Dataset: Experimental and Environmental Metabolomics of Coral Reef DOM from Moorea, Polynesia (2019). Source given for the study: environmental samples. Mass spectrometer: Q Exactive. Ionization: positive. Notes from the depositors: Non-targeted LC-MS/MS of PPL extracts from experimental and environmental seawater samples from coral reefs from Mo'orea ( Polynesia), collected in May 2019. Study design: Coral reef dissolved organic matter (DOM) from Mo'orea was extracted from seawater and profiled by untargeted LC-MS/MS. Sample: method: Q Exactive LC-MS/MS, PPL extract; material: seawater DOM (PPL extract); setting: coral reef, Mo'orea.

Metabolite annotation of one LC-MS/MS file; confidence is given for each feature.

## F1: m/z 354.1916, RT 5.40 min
138.0916	84
173.0964	131	C12H13O+
175.1120	133	C12H15O+
213.1277	120	C15H17O+
231.1382	110	C15H19O2+
241.1230	94	C16H17O2+
255.1379	201	C17H19O2+
257.1540	92	C17H21O2+
259.1329	156	C16H19O3+
273.1128	108	C16H17O4+
273.1484	257	C17H21O3+
275.1644	185	C17H23O3+
283.1329	115	C18H19O3+
291.1228	116	C16H19O5+
291.1592	127	C17H23O4+
301.1077	84
301.1434	367	C18H21O4+
319.1176	220
319.1542	485	C18H23O5+
337.1280	223
337.1648	999	C18H25O6+
354.1930	142	C18H28NO6+ (precursor)
ID: Composition C18H28NO6+; not identified further.

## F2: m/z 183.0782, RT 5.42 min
98.9841	999	H4O4P+
127.0154	377	C2H8O4P+
155.0467	116	C4H12O4P+
ID: [M+H]+ of C6H15O4P: Triethyl phosphate, CCOP(=O)(OCC)OCC. Class: Organic phosphoric acids and derivatives.
Structure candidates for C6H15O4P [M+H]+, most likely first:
Triethyl phosphate, CCOP(=O)(OCC)OCC (0.98)
other (0.02)

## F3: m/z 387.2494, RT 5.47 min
100.1122	199	C6H14N+
107.0857	48	C8H11+
111.0442	104	C6H7O2+
114.0916	228	C6H12NO+
128.0708	111	C6H10NO2+
140.0707	50	C7H10NO2+
182.1543	270	C11H20NO+
210.1493	999	C12H20NO2+
227.1757	81	C12H23N2O2+
228.1604	197	C12H22NO3+
242.1756	395	C13H24NO3+
259.2014	48	C13H27N2O3+
306.1424	77
324.1526	54
334.1363	73
334.1739	59
337.2128	280	C18H29N2O4+
352.1476	133
355.2233	79	C18H31N2O5+
369.2398	234	C19H33N2O5+
370.1571	73
387.2447	167
ID: Likely formula C19H34N2O6 ([M+H]+, ion C19H35N2O6+).

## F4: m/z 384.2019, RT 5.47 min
215.1073	191
229.1227	253
243.1385	310	C16H19O2+
257.1176	294	C16H17O3+
257.1540	294	C17H21O2+
259.1335	183	C16H19O3+
271.1332	229	C17H19O3+
275.1283	305	C16H19O4+
285.1130	220	C17H17O4+
285.1490	485	C18H21O3+
289.1440	283	C17H21O4+
303.1232	494	C17H19O5+
303.1595	580	C18H23O4+
313.1440	337	C19H21O4+
321.1337	501	C17H21O6+
321.1703	296	C18H25O5+
331.1176	396
331.1547	741	C19H23O5+
349.1281	913
349.1654	999	C19H25O6+
367.1387	669
367.1766	518	C19H27O7+
ID: Likely formula C19H26O7 ([M+NH4]+, ion C19H30NO7+).

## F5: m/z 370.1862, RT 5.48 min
141.0912	197	C8H13O2+
229.1228	191	C15H17O2+
243.1384	270	C16H19O2+
245.1542	123	C16H21O2+
257.1174	132	C16H17O3+
261.1488	154	C16H21O3+
271.1332	325	C17H19O3+
275.1280	185	C16H19O4+
289.1083	126	C16H17O5+
289.1438	509	C17H21O4+
293.1386	142	C16H21O5+
299.1281	177	C18H19O4+
307.1180	169	C16H19O6+
307.1544	364	C17H23O5+
317.1386	571	C18H21O5+
317.1754	203
335.1127	241
335.1493	999	C18H23O6+
335.1863	193
353.1224	158
353.1599	650	C18H25O7+
370.1887	151	C18H28NO7+ (precursor)
ID: Likely formula C18H24O7 ([M+NH4]+, ion C18H28NO7+).

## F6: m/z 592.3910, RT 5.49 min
81.0702	127	C6H9+
83.0858	24
87.0443	160	C4H7O2+
89.0599	999	C4H9O2+
99.0442	23
99.0806	247	C6H11O+
107.0704	27
113.0962	35
131.0705	47	C6H11O3+
133.0861	821	C6H13O3+
143.1069	186	C8H15O2+
151.0967	35
177.1124	164	C8H17O4+
187.1331	96	C10H19O3+
195.1229	44	C8H19O5+
231.1593	63	C12H23O4+
239.1492	47	C10H23O6+
275.1857	20
283.1754	21
575.3644	107	C26H55O13+
ID: Likely formula C26H54O13 ([M+NH4]+, ion C26H58NO13+). Class: Organooxygen compounds.

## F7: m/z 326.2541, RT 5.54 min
99.0805	43	C6H11O+
115.0755	172	C6H11O2+
117.0911	999	C6H13O2+
119.0857	29
175.1331	331	C9H19O3+
193.1434	56	C9H21O4+
203.1068	34
217.1229	41
227.1433	49
233.1748	69	C12H25O4+
245.1175	68
245.1539	67
255.1382	41
263.1281	76
273.1126	52
273.1487	84
291.1230	134
291.1592	112
308.1525	30
309.1335	162
309.1698	74
309.2274	445	C15H33O6+
ID: Likely formula C15H32O6 ([M+NH4]+, ion C15H36NO6+). Class: Organooxygen compounds.

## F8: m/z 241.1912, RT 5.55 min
81.0701	131	C6H9+
98.0966	87	C6H12N+
100.1122	144	C6H14N+
107.0856	78	C8H11+
116.1071	107	C6H14NO+
119.0857	37	C9H11+
121.1013	56	C9H13+
123.0806	44	C8H11O+
125.0963	57	C8H13O+
135.1170	30	C10H15+
143.1181	87	C7H15N2O+
145.1013	33	C11H13+
149.0963	29	C10H13O+
159.1169	40	C12H15+
163.1120	74	C11H15O+
165.0912	32
177.1276	39	C12H17O+
181.1224	54	C11H17O2+
205.1227	67
223.1330	87
223.1810	32	C13H23N2O+
241.1914	999	C13H25N2O2+ (precursor)
ID: Likely formula C13H24N2O2 ([M+H]+, ion C13H25N2O2+).
Structure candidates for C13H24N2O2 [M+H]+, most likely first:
1-cyclohexyl-3-(4-hydroxycyclohexyl)urea, O=C(NC1CCCCC1)NC1CCC(O)CC1 (0.19)
other (0.81)

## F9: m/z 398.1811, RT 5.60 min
229.1226	176	C15H17O2+
243.1382	222	C16H19O2+
257.1184	166	C16H17O3+
271.1339	283	C17H19O3+
273.1498	139	C17H21O3+
275.1292	157
289.1447	272	C17H21O4+
299.1291	300	C18H19O4+
299.1653	260
303.1240	195	C17H19O5+
303.1603	145	C18H23O4+
317.1397	623	C18H21O5+
317.1761	281
327.1235	165	C19H19O5+
327.1607	219
335.1503	479	C18H23O6+
345.1341	486	C19H21O6+
345.1713	513
363.1451	999	C19H23O7+
363.1824	494
381.1558	650	C19H25O8+
381.1936	199
ID: Likely formula C19H24O8 ([M+NH4]+, ion C19H28NO8+).

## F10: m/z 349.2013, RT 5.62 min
81.0701	118	C6H9+
95.0493	84	C6H7O+
107.0857	143	C8H11+
109.0650	445	C7H9O+
121.1013	108	C9H13+
123.0806	166	C8H11O+
125.0599	221	C7H9O2+
145.1014	97	C11H13+
151.0756	319	C9H11O2+
163.1120	999	C11H15O+
167.0705	907	C9H11O3+
181.1225	593	C11H17O2+
187.1119	67	C13H15O+
191.1069	135	C12H15O2+
205.1226	163	C13H17O2+
206.1305	217	C13H18O2+•
209.1174	289	C12H17O3+
223.1331	228	C13H19O3+
224.1411	927	C13H20O3+•
296.1001	92
331.1917	108	C20H27O4+
349.2024	372	C20H29O5+ (precursor)
ID: Composition C20H29O5+; not identified further.

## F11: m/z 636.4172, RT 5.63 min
81.0702	90	C6H9+
87.0443	161	C4H7O2+
89.0599	999	C4H9O2+
99.0442	21
99.0806	209	C6H11O+
103.0754	21
107.0705	22
113.0962	35
131.0705	43	C6H11O3+
133.0861	825	C6H13O3+
143.1069	138	C8H15O2+
151.0967	30
177.1124	171	C8H17O4+
187.1331	70	C10H19O3+
195.1230	41	C8H19O5+
221.1385	22
231.1595	60	C12H23O4+
239.1493	40
619.3904	70	C28H59O14+
ID: Likely formula C28H58O14 ([M+NH4]+, ion C28H62NO14+).

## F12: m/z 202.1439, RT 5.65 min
79.0545	78	C6H7+
81.0701	31
83.0857	104	C6H11+
93.0700	50	C7H9+
97.1013	353	C7H13+
107.0856	337	C8H11+
109.1013	22
111.0806	22
124.1123	105	C8H14N+
125.0963	497	C8H13O+
135.0806	267	C9H11O+
142.1228	140	C8H16NO+
152.1072	134	C9H14NO+
153.0912	225	C9H13O2+
157.1225	23
167.1069	22
170.1178	999	C9H16NO2+
171.1017	39
185.1175	20
ID: Composition C10H20NO3+; not identified further. Class: Fatty Acyls.

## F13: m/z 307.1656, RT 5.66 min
84.0446	195	C4H6NO+
97.0649	37
105.0700	472	C8H9+
115.0755	90	C6H11O2+
116.0708	37
122.0965	336	C8H12N+
144.0657	999	C6H10NO3+
145.1013	37
186.0764	127	C8H12NO4+
187.1241	118	C12H15N2+
188.1072	683	C12H14NO+
197.1327	42	C15H17+
205.1351	80
233.1308	55
243.1383	83
247.1449	359	C14H19N2O2+
248.1285	78	C14H18NO3+
261.1496	43
271.1339	53
275.1396	77	C15H19N2O3+
289.1454	55
307.1613	102
ID: Likely formula C16H22N2O4 ([M+H]+, ion C16H23N2O4+). Class: Carboxylic acids and derivatives.
Structure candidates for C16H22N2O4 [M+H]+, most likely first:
COC(=O)C(CCC(=O)NCCc1ccccc1)NC(C)=O (in silico) (0.21)
other (0.79)

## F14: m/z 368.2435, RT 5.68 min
95.0493	198	C6H7O+
95.0857	120	C7H11+
109.1013	140	C8H13+
135.0805	120	C9H11O+
147.0806	146	C10H11O+
161.0964	151	C11H13O+
165.0912	569	C10H13O2+
179.1069	358	C11H15O2+
202.1077	179	C9H16NO4+
231.1383	484
249.1489	999	C15H21O3+
287.1282	185
287.1645	149	C18H23O3+
305.1389	211
315.1228	141
315.1594	206
315.1964	278	C20H27O3+
333.1335	354
333.1701	252
333.2069	307	C20H29O4+
351.1443	398
351.1814	161
ID: Likely formula C20H30O5 ([M+NH4]+, ion C20H34NO5+).

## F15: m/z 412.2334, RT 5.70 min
97.0649	216	C6H9O+
109.0649	229	C7H9O+
133.1013	129	C10H13+
139.0754	223	C8H11O2+
147.1169	152	C11H15+
156.1021	148	C8H14NO2+
164.1436	125	C11H18N+
165.1276	259	C11H17O+
175.1119	846	C12H15O+
192.1384	999	C12H18NO+
193.1225	607	C12H17O2+
210.1491	478	C12H20NO2+
214.1077	161	C10H16NO4+
331.1548	165	C19H23O5+
348.2175	142	C20H30NO4+
359.1496	164
366.2284	130	C20H32NO5+
376.2132	116	C21H30NO5+
377.1606	277
394.2236	295	C21H32NO6+
395.1726	162
412.2351	390	C21H34NO7+ (precursor)
ID: Ion formula probably C21H34NO7+.

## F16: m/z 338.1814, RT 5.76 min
91.0755	139	C4H11O2+
111.0078	45	C5H3O3+
129.0183	999	C5H5O4+
139.0027	24
147.0289	41	C5H7O5+
157.0134	47	C6H5O5+
183.0654	53	C9H11O4+
185.0811	627	C9H13O4+
203.0915	172	C9H15O5+
257.1367	27
265.1075	25
285.1346	22
303.1445	160	C14H23O7+
321.1333	21
321.1698	55
ID: Likely formula C14H24O8 ([M+NH4]+, ion C14H28NO8+). Class: Carboxylic acids and derivatives.

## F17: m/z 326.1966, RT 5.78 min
131.0857	560	C10H11+
143.0858	207	C11H11+
145.1013	367	C11H13+
157.1015	255	C12H13+
159.0807	521	C11H11O+
169.1014	212	C13H13+
177.0912	561	C11H13O2+
185.1327	395	C14H17+
209.1328	497	C16H17+
213.1276	504	C15H17O+
227.1434	800	C16H19O+
229.1591	644	C16H21O+
237.1278	235	C17H17O+
245.1542	441	C16H21O2+
247.1697	287	C16H23O2+
255.1384	999	C17H19O2+
263.1283	207	C15H19O4+
273.1492	713	C17H21O3+
291.1235	332
291.1597	513	C17H23O4+
309.1340	389
309.1703	245	C17H25O5+
ID: Composition C17H28NO5+; not identified further.

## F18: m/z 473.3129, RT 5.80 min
83.0857	24	C6H11+
100.1122	305	C6H14N+
130.0290	29
133.0285	94	C8H5O2+
148.0394	16
149.0235	24	C8H5O3+
182.1542	37	C11H20NO+
209.1652	59	C12H21N2O+
210.1493	105	C12H20NO2+
229.1341	86	C14H17N2O+
230.1179	167	C14H16NO2+
246.1604	45	C14H20N3O+
247.1446	156	C14H19N2O2+
248.1283	27	C14H18NO3+
328.2383	24	C20H30N3O+
329.2227	69	C20H29N2O2+
346.2495	191	C20H32N3O2+
355.2142	24	C20H27N4O2+
356.1971	74	C20H26N3O3+
437.2922	25	C26H37N4O2+
455.3022	587	C26H39N4O3+
473.3131	999	C26H41N4O4+ (precursor)
ID: Likely formula C26H40N4O4 ([M+H]+, ion C26H41N4O4+).

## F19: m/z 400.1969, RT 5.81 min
87.0442	205	C4H7O2+
89.0599	203	C4H9O2+
103.0391	192	C4H7O3+
117.0547	415	C5H9O3+
231.1378	181	C15H19O2+
245.1175	170
255.1387	174	C17H19O2+
259.1335	234	C16H19O3+
273.1493	307	C17H21O3+
287.1283	217	C17H19O4+
301.1440	412	C18H21O4+
301.1802	190
305.1390	216	C17H21O5+
319.1546	579	C18H23O5+
329.1385	240	C19H21O5+
329.1757	250
337.1655	336	C18H25O6+
347.1491	586	C19H23O6+
347.1866	556
365.1600	999	C19H25O7+
365.1978	252
383.1707	398	C19H27O8+
ID: Likely formula C19H26O8 ([M+NH4]+, ion C19H30NO8+).

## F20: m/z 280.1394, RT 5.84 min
101.0235	41	C4H5O3+
111.0078	52	C5H3O3+
119.0341	35
129.0183	999	C5H5O4+
139.0028	45
143.0341	426	C6H7O4+
157.0135	31
171.0290	64
185.0811	699	C9H13O4+
203.0915	67	C9H15O5+
217.1073	150	C10H17O5+
ID: Likely formula C11H18O7 ([M+NH4]+, ion C11H22NO7+). Class: Carboxylic acids and derivatives.
Structure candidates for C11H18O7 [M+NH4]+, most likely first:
CCCCOC(=O)CC(O)(CC(=O)OC)C(=O)O (in silico) (0.07)
CCCCOC(=O)CC(O)(CC(=O)O)C(=O)OC (in silico) (0.06)
other (0.87)
